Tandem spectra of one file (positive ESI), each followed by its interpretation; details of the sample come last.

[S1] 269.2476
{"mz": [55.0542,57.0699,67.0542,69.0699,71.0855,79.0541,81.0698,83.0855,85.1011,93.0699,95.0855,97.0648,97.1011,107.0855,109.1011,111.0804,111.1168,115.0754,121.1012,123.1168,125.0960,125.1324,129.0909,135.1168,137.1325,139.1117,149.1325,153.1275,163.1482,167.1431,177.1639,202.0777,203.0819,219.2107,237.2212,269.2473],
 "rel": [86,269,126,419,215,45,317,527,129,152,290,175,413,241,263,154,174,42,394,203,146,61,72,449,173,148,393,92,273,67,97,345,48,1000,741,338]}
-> Composition C17H33O2+; not identified further. Likely class: Fatty Acyls. RT 10.6 min.
Possible structures for C17H34O3 [M+H-H2O]+ (probability): 7% methyl 7-hydroxyhexadecanoate, CCCCCCCCCC(O)CCCCCC(=O)OC; 7% methyl 10-hydroxyhexadecanoate, CCCCCCC(O)CCCCCCCCC(=O)OC; 6% methyl 8-hydroxyhexadecanoate, CCCCCCCCC(O)CCCCCCC(=O)OC; 5% methyl 6-hydroxyhexadecanoate, CCCCCCCCCCC(O)CCCCC(=O)OC; 3% methyl 9-hydroxyhexadecanoate, CCCCCCCC(O)CCCCCCCC(=O)OC; 72% other
Peaks: 55.0542 = C4H7+; 57.0699 = C4H9+; 67.0542 = C5H7+; 69.0699 = C5H9+; 71.0855 = C5H11+; 79.0541 = C6H7+; 81.0698 = C6H9+; 83.0855 = C6H11+; 85.1011 = C6H13+; 93.0699 = C7H9+; 95.0855 = C7H11+; 97.0648 = C6H9O+; 97.1011 = C7H13+; 107.0855 = C8H11+; 109.1011 = C8H13+; 111.0804 = C7H11O+; 111.1168 = C8H15+; 115.0754 = C6H11O2+; 121.1012 = C9H13+; 123.1168 = C9H15+; 125.0960 = C8H13O+; 125.1324 = C9H17+; 129.0909 = C7H13O2+; 135.1168 = C10H15+; 137.1325 = C10H17+; 139.1117 = C9H15O+; 153.1275 = C10H17O+; 167.1431 = C11H19O+; 219.2107 = C16H27+ (loss of CH6O2); 237.2212 = C16H29O+ (loss of CH4O); 269.2473 = C17H33O2+ (precursor)

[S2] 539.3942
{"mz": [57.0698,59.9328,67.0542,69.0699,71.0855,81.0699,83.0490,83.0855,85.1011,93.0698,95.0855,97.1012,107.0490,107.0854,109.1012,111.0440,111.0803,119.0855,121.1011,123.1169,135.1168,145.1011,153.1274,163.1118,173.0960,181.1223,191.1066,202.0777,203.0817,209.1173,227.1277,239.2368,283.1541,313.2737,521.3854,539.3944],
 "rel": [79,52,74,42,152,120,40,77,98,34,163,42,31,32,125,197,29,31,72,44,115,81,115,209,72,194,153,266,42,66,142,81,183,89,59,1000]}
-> Composition C31H55O7+; not identified further. RT 10.6 min.
Peaks: 57.0698 = C4H9+; 67.0542 = C5H7+; 69.0699 = C5H9+; 71.0855 = C5H11+; 81.0699 = C6H9+; 83.0490 = C5H7O+; 83.0855 = C6H11+; 85.1011 = C6H13+; 93.0698 = C7H9+; 95.0855 = C7H11+; 97.1012 = C7H13+; 107.0490 = C7H7O+; 107.0854 = C8H11+; 109.1012 = C8H13+; 111.0440 = C6H7O2+; 111.0803 = C7H11O+; 119.0855 = C9H11+; 121.1011 = C9H13+; 123.1169 = C9H15+; 135.1168 = C10H15+; 145.1011 = C11H13+; 153.1274 = C10H17O+; 163.1118 = C11H15O+; 173.0960 = C12H13O+; 181.1223 = C11H17O2+; 191.1066 = C12H15O2+; 209.1173 = C12H17O3+; 227.1277 = C12H19O4+; 239.2368 = C16H31O+; 283.1541 = C15H23O5+; 313.2737 = C19H37O3+; 539.3944 = C31H55O7+ (precursor)

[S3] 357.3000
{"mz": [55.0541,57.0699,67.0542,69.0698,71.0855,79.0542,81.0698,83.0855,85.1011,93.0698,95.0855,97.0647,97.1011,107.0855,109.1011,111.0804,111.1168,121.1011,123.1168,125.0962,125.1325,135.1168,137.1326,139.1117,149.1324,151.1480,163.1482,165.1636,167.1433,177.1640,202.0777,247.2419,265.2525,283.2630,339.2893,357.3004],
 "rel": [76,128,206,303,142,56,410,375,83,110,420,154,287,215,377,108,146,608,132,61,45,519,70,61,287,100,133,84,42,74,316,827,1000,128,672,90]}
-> Lipid MG 18:1 (C21H40O4, [M+H]+), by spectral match. RT 10.6 min.
Peaks: 55.0541 = C4H7+; 57.0699 = C4H9+; 67.0542 = C5H7+; 69.0698 = C5H9+; 71.0855 = C5H11+; 79.0542 = C6H7+; 81.0698 = C6H9+; 83.0855 = C6H11+; 85.1011 = C6H13+; 93.0698 = C7H9+; 95.0855 = C7H11+; 97.0647 = C6H9O+; 97.1011 = C7H13+; 107.0855 = C8H11+; 109.1011 = C8H13+; 111.0804 = C7H11O+; 111.1168 = C8H15+; 121.1011 = C9H13+; 123.1168 = C9H15+; 125.0962 = C8H13O+; 125.1325 = C9H17+; 135.1168 = C10H15+; 137.1326 = C10H17+; 139.1117 = C9H15O+; 149.1324 = C11H17+; 151.1480 = C11H19+; 163.1482 = C12H19+; 165.1636 = C12H21+; 167.1433 = C11H19O+; 177.1640 = C13H21+; 247.2419 = C18H31+; 265.2525 = C18H33O+ (loss of C3H8O3); 283.2630 = C18H35O2+ (loss of C3H6O2); 339.2893 = C21H39O3+ (loss of H2O); 357.3004 = C21H41O4+ (precursor)

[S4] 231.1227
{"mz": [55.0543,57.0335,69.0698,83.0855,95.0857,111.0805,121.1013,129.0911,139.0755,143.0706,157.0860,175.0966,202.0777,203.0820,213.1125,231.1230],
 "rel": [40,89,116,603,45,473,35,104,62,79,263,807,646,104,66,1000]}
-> Composition C11H19O5+; not identified further. RT 10.7 min.
Peaks: 55.0543 = C4H7+; 57.0335 = C3H5O+; 69.0698 = C5H9+; 83.0855 = C6H11+; 95.0857 = C7H11+; 111.0805 = C7H11O+; 121.1013 = C9H13+; 129.0911 = C7H13O2+; 139.0755 = C8H11O2+ (loss of C3H8O3); 143.0706 = C7H11O3+ (loss of C4H8O2); 157.0860 = C8H13O3+ (loss of C3H6O2); 175.0966 = C8H15O4+ (loss of C3H4O); 213.1125 = C11H17O4+ (loss of H2O); 231.1230 = C11H19O5+ (precursor)

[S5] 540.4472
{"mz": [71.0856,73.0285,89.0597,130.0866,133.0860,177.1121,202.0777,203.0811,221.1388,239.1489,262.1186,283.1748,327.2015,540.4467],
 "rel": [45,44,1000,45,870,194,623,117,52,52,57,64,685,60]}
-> Likely formula C28H58O8 ([M+NH4]+, ion C28H62NO8+). Likely class: Organooxygen compounds. RT 11.2 min.
Possible structures for C28H58O8 [M+NH4]+ (probability): 46% CCCCCCCCCCCCCCOCCOCCOCCOCCOCCOCCOCCO; 3% CCCCCCCCCCCCC(C)OCCOCCOCCOCCOCCOCCOCCO (in silico); 51% other
Peaks: 71.0856 = C5H11+; 73.0285 = C3H5O2+; 239.1489 = C10H23O6+; 283.1748 = C12H27O7+; 327.2015 = C14H31O8+; 540.4467 = C28H62NO8+ (precursor)

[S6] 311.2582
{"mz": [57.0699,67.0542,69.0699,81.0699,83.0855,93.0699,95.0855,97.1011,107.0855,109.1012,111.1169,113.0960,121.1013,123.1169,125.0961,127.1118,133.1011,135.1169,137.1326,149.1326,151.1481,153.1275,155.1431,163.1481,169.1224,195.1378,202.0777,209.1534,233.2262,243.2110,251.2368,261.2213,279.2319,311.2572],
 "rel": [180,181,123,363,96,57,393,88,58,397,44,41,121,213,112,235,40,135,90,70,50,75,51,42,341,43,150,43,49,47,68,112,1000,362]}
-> Composition C19H35O3+; not identified further. Likely class: Fatty Acyls. RT 11.0 min.
Peaks: 57.0699 = C4H9+; 67.0542 = C5H7+; 69.0699 = C5H9+; 81.0699 = C6H9+; 83.0855 = C6H11+; 93.0699 = C7H9+; 95.0855 = C7H11+; 97.1011 = C7H13+; 107.0855 = C8H11+; 109.1012 = C8H13+; 111.1169 = C8H15+; 113.0960 = C7H13O+; 121.1013 = C9H13+; 123.1169 = C9H15+; 125.0961 = C8H13O+; 127.1118 = C8H15O+; 133.1011 = C10H13+; 135.1169 = C10H15+; 137.1326 = C10H17+; 149.1326 = C11H17+; 151.1481 = C11H19+; 153.1275 = C10H17O+; 155.1431 = C10H19O+; 163.1481 = C12H19+; 169.1224 = C10H17O2+; 195.1378 = C12H19O2+; 209.1534 = C13H21O2+; 233.2262 = C17H29+ (loss of C2H6O3); 243.2110 = C18H27+ (loss of CH8O3); 251.2368 = C17H31O+ (loss of C2H4O2); 261.2213 = C18H29O+ (loss of CH6O2); 279.2319 = C18H31O2+ (loss of CH4O); 311.2572 = C19H35O3+ (precursor)

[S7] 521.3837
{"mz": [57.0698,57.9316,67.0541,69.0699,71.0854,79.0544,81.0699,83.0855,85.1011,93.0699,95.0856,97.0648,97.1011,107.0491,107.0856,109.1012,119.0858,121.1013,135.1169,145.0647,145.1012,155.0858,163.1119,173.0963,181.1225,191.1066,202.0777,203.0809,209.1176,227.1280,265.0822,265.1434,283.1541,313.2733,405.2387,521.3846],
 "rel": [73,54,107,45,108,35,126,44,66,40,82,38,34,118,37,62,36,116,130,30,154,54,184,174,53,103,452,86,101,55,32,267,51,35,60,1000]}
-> Composition C31H53O6+; not identified further. RT 10.6 min.
Peaks: 57.0698 = C4H9+; 67.0541 = C5H7+; 69.0699 = C5H9+; 71.0854 = C5H11+; 79.0544 = C6H7+; 81.0699 = C6H9+; 83.0855 = C6H11+; 85.1011 = C6H13+; 93.0699 = C7H9+; 95.0856 = C7H11+; 97.0648 = C6H9O+; 97.1011 = C7H13+; 107.0491 = C7H7O+; 107.0856 = C8H11+; 109.1012 = C8H13+; 119.0858 = C9H11+; 121.1013 = C9H13+; 135.1169 = C10H15+; 145.0647 = C10H9O+; 145.1012 = C11H13+; 155.0858 = C12H11+; 163.1119 = C11H15O+; 173.0963 = C12H13O+; 181.1225 = C11H17O2+; 191.1066 = C12H15O2+; 209.1176 = C12H17O3+; 227.1280 = C12H19O4+; 265.1434 = C15H21O4+; 283.1541 = C15H23O5+; 313.2733 = C19H37O3+; 521.3846 = C31H53O6+ (precursor)

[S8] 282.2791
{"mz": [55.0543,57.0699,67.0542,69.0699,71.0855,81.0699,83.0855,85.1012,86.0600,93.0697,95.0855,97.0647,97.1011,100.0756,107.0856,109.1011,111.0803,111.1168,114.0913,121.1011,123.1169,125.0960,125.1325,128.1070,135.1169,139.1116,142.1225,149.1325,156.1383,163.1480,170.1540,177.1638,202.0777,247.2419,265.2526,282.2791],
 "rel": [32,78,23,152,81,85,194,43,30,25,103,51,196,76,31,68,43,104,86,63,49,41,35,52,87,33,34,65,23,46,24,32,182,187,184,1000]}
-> [M+H]+ of FA 18:1 amide, C18H35NO; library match, given at the level the spectrum supports. RT 11.2 min.
Peaks: 55.0543 = C4H7+; 57.0699 = C4H9+; 67.0542 = C5H7+; 69.0699 = C5H9+; 71.0855 = C5H11+; 81.0699 = C6H9+; 83.0855 = C6H11+; 85.1012 = C6H13+; 86.0600 = C4H8NO+; 93.0697 = C7H9+; 95.0855 = C7H11+; 97.0647 = C6H9O+; 97.1011 = C7H13+; 100.0756 = C5H10NO+; 107.0856 = C8H11+; 109.1011 = C8H13+; 111.0803 = C7H11O+; 111.1168 = C8H15+; 114.0913 = C6H12NO+; 121.1011 = C9H13+; 123.1169 = C9H15+; 125.0960 = C8H13O+; 125.1325 = C9H17+; 128.1070 = C7H14NO+; 135.1169 = C10H15+; 139.1116 = C9H15O+; 142.1225 = C8H16NO+; 149.1325 = C11H17+; 156.1383 = C9H18NO+; 247.2419 = C18H31+ (loss of H2O + NH3); 265.2526 = C18H33O+ (loss of NH3); 282.2791 = C18H36NO+ (precursor)

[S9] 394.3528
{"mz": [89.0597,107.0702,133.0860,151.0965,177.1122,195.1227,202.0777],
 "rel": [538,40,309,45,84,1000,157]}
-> Likely formula C21H44O5 ([M+NH4]+, ion C21H48NO5+). Likely class: Organooxygen compounds. RT 10.9 min.
Possible structures for C21H44O5 [M+NH4]+ (probability): 18% 2-[2-[2-(2-tridecoxyethoxy)ethoxy]ethoxy]ethanol, CCCCCCCCCCCCCOCCOCCOCCOCCO; 3% CCCCCCCCCCCC(C)OCCOCCOCCOCCO (in silico); 79% other
Peaks: 107.0702 = C4H11O3+; 151.0965 = C6H15O4+; 195.1227 = C8H19O5+

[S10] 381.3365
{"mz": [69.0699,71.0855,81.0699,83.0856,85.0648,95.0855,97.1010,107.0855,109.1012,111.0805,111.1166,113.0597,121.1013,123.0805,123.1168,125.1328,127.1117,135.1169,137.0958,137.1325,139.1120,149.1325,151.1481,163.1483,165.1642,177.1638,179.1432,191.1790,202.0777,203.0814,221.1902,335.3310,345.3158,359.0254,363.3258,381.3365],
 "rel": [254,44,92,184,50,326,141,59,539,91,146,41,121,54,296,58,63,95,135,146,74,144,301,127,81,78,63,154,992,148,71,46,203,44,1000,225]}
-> Composition C24H45O3+; not identified further. RT 11.1 min.
Peaks: 69.0699 = C5H9+; 71.0855 = C5H11+; 81.0699 = C6H9+; 83.0856 = C6H11+; 85.0648 = C5H9O+; 95.0855 = C7H11+; 97.1010 = C7H13+; 107.0855 = C8H11+; 109.1012 = C8H13+; 111.0805 = C7H11O+; 111.1166 = C8H15+; 113.0597 = C6H9O2+; 121.1013 = C9H13+; 123.0805 = C8H11O+; 123.1168 = C9H15+; 125.1328 = C9H17+; 127.1117 = C8H15O+; 135.1169 = C10H15+; 137.0958 = C9H13O+; 137.1325 = C10H17+; 139.1120 = C9H15O+; 149.1325 = C11H17+; 151.1481 = C11H19+; 163.1483 = C12H19+; 165.1642 = C12H21+; 177.1638 = C13H21+; 179.1432 = C12H19O+; 191.1790 = C14H23+; 221.1902 = C15H25O+; 335.3310 = C23H43O+ (loss of CH2O2); 345.3158 = C24H41O+ (loss of 2 H2O); 363.3258 = C24H43O2+ (loss of H2O); 381.3365 = C24H45O3+ (precursor)

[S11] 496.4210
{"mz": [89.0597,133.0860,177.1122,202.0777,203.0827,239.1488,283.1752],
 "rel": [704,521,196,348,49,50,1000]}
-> Likely formula C26H54O7 ([M+NH4]+, ion C26H58NO7+). RT 11.2 min.
Possible structures for C26H54O7 [M+NH4]+ (probability): 48% 3,6,9,12,15,18-Hexaoxadotriacontan-1-ol, CCCCCCCCCCCCCCOCCOCCOCCOCCOCCOCCO; 52% other
Peaks: 239.1488 = C10H23O6+; 283.1752 = C12H27O7+

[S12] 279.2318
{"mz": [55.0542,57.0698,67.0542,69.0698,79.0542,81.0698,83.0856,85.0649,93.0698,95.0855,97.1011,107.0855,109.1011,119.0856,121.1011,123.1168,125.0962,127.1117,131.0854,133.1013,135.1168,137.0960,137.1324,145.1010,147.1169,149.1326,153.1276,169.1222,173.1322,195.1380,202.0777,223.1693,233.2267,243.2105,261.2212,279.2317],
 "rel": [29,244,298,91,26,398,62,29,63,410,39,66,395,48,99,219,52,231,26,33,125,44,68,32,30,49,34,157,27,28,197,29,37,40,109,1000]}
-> Composition C18H31O2+; not identified further. Likely class: Fatty Acyls. RT 11.0 min.
Peaks: 55.0542 = C4H7+; 57.0698 = C4H9+; 67.0542 = C5H7+; 69.0698 = C5H9+; 79.0542 = C6H7+; 81.0698 = C6H9+; 83.0856 = C6H11+; 85.0649 = C5H9O+; 93.0698 = C7H9+; 95.0855 = C7H11+; 97.1011 = C7H13+; 107.0855 = C8H11+; 109.1011 = C8H13+; 119.0856 = C9H11+; 121.1011 = C9H13+; 123.1168 = C9H15+; 125.0962 = C8H13O+; 127.1117 = C8H15O+; 131.0854 = C10H11+; 133.1013 = C10H13+; 135.1168 = C10H15+; 137.0960 = C9H13O+; 137.1324 = C10H17+; 145.1010 = C11H13+; 147.1169 = C11H15+; 149.1326 = C11H17+; 153.1276 = C10H17O+; 169.1222 = C10H17O2+; 195.1380 = C12H19O2+ (loss of C6H12); 223.1693 = C14H23O2+ (loss of C4H8); 233.2267 = C17H29+ (loss of CH2O2); 243.2105 = C18H27+ (loss of 2 H2O); 261.2212 = C18H29O+ (loss of H2O); 279.2317 = C18H31O2+ (precursor)

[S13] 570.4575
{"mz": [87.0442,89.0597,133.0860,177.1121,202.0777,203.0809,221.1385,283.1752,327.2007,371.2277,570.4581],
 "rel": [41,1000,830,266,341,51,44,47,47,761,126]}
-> Likely formula C29H60O9 ([M+NH4]+, ion C29H64NO9+). Likely class: Organooxygen compounds. RT 10.8 min.
Possible structures for C29H60O9 [M+NH4]+ (probability): 26% CCCCCCCCCCCC(C)OCCOCCOCCOCCOCCOCCOCCOCCO; 14% CCCCCCCCCCCCCOCCOCCOCCOCCOCCOCCOCCOCCO; 4% CCCCCCCCCCC(CC)OCCOCCOCCOCCOCCOCCOCCOCCO (in silico); 3% CCCCCCC(CCCCCC)OCCOCCOCCOCCOCCOCCOCCOCCO (in silico); 53% other
Peaks: 87.0442 = C4H7O2+; 89.0597 = C4H9O2+; 133.0860 = C6H13O3+; 177.1121 = C8H17O4+; 221.1385 = C10H21O5+; 283.1752 = C12H27O7+; 327.2007 = C14H31O8+; 371.2277 = C16H35O9+; 570.4581 = C29H64NO9+ (precursor)

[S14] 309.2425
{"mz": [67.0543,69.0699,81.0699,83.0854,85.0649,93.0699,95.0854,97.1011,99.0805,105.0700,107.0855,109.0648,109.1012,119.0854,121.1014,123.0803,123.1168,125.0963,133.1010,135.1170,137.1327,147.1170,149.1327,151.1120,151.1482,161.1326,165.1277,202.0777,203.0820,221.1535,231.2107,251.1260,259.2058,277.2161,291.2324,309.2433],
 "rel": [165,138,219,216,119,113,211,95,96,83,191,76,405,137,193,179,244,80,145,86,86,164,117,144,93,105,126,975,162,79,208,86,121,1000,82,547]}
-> Composition C19H33O3+; not identified further. RT 10.9 min.
Peaks: 67.0543 = C5H7+; 69.0699 = C5H9+; 81.0699 = C6H9+; 83.0854 = C6H11+; 85.0649 = C5H9O+; 93.0699 = C7H9+; 95.0854 = C7H11+; 97.1011 = C7H13+; 99.0805 = C6H11O+; 105.0700 = C8H9+; 107.0855 = C8H11+; 109.0648 = C7H9O+; 109.1012 = C8H13+; 119.0854 = C9H11+; 121.1014 = C9H13+; 123.0803 = C8H11O+; 123.1168 = C9H15+; 125.0963 = C8H13O+; 133.1010 = C10H13+; 135.1170 = C10H15+; 137.1327 = C10H17+; 147.1170 = C11H15+; 149.1327 = C11H17+; 151.1120 = C10H15O+; 151.1482 = C11H19+; 161.1326 = C12H17+; 165.1277 = C11H17O+; 221.1535 = C14H21O2+ (loss of C5H12O); 231.2107 = C17H27+ (loss of C2H6O3); 259.2058 = C18H27O+ (loss of CH6O2); 277.2161 = C18H29O2+ (loss of CH4O); 291.2324 = C19H31O2+ (loss of H2O); 309.2433 = C19H33O3+ (precursor)

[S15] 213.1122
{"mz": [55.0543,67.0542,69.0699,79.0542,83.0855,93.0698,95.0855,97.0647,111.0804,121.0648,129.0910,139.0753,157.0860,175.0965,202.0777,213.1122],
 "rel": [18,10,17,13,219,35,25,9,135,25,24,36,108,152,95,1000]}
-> Composition C11H17O4+; not identified further. RT 10.7 min.
Possible structures (probability): 26% 8-oxo-8-prop-2-ynoxyoctanoic acid, C#CCOC(=O)CCCCCCC(=O)O as [M+H]+; 12% 8-(oxiran-2-ylmethoxy)-8-oxooctanoic acid, O=C(O)CCCCCCC(=O)OCC1CO1 as [M+H-H2O]+; 62% other
Peaks: 55.0543 = C4H7+; 67.0542 = C5H7+; 69.0699 = C5H9+; 79.0542 = C6H7+; 83.0855 = C6H11+; 93.0698 = C7H9+; 95.0855 = C7H11+; 97.0647 = C6H9O+; 111.0804 = C7H11O+; 121.0648 = C8H9O+ (loss of C3H8O3); 129.0910 = C7H13O2+ (loss of C4H4O2); 139.0753 = C8H11O2+ (loss of C3H6O2); 157.0860 = C8H13O3+ (loss of C3H4O); 175.0965 = C8H15O4+ (loss of C3H2); 213.1122 = C11H17O4+ (precursor)

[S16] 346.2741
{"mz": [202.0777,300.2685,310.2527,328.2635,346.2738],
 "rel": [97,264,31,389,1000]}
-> Composition C22H36NO2+; not identified further. RT 10.8 min.
Peaks: 300.2685 = C21H34N+ (loss of CH2O2); 310.2527 = C22H32N+ (loss of 2 H2O); 328.2635 = C22H34NO+ (loss of H2O); 346.2738 = C22H36NO2+ (precursor)

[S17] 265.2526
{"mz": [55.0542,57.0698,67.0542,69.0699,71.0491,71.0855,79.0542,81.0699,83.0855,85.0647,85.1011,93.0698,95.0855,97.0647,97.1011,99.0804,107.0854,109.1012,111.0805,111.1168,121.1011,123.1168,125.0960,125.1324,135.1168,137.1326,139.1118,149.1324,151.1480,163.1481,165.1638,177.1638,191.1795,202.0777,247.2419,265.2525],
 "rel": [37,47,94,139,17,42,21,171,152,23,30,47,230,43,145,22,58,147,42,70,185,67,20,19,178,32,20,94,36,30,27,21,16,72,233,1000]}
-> Composition C18H33O+; not identified further. Likely class: Fatty Acyls. RT 10.6 min.
Peaks: 55.0542 = C4H7+; 57.0698 = C4H9+; 67.0542 = C5H7+; 69.0699 = C5H9+; 71.0491 = C4H7O+; 71.0855 = C5H11+; 79.0542 = C6H7+; 81.0699 = C6H9+; 83.0855 = C6H11+; 85.0647 = C5H9O+; 85.1011 = C6H13+; 93.0698 = C7H9+; 95.0855 = C7H11+; 97.0647 = C6H9O+; 97.1011 = C7H13+; 99.0804 = C6H11O+; 107.0854 = C8H11+; 109.1012 = C8H13+; 111.0805 = C7H11O+; 111.1168 = C8H15+; 121.1011 = C9H13+; 123.1168 = C9H15+; 125.0960 = C8H13O+; 125.1324 = C9H17+; 135.1168 = C10H15+; 137.1326 = C10H17+; 139.1118 = C9H15O+; 149.1324 = C11H17+; 151.1480 = C11H19+; 163.1481 = C12H19+; 165.1638 = C12H21+; 177.1638 = C13H21+ (loss of C5H12O); 191.1795 = C14H23+ (loss of C4H10O); 247.2419 = C18H31+ (loss of H2O); 265.2525 = C18H33O+ (precursor)

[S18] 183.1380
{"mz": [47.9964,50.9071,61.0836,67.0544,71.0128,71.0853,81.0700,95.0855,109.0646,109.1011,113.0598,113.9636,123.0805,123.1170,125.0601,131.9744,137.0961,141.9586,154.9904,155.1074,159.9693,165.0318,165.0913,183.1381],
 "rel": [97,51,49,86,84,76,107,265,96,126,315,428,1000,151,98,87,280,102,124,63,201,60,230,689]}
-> Composition C11H19O2+; not identified further. RT 11.0 min.
Peaks: 67.0544 = C5H7+; 71.0128 = C3H3O2+; 71.0853 = C5H11+; 81.0700 = C6H9+; 95.0855 = C7H11+ (loss of C4H8O2); 109.0646 = C7H9O+ (loss of C4H10O); 109.1011 = C8H13+ (loss of C3H6O2); 113.0598 = C6H9O2+ (loss of C5H10); 123.0805 = C8H11O+ (loss of C3H8O); 123.1170 = C9H15+ (loss of C2H4O2); 125.0601 = C7H9O2+ (loss of C4H10); 137.0961 = C9H13O+ (loss of C2H6O); 155.1074 = C9H15O2+ (loss of C2H4); 183.1381 = C11H19O2+ (precursor)

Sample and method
Listed for the study as a whole: Synechococcus, environmental samples
Mass spectrometer: Orbitrap Exploris 480
Material: algal extract only
Method: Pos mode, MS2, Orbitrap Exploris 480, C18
Study: DOM Interlab Ring Trial LCMS - Lab 26
Tags: LCMS, DOM, Algal, Interlab
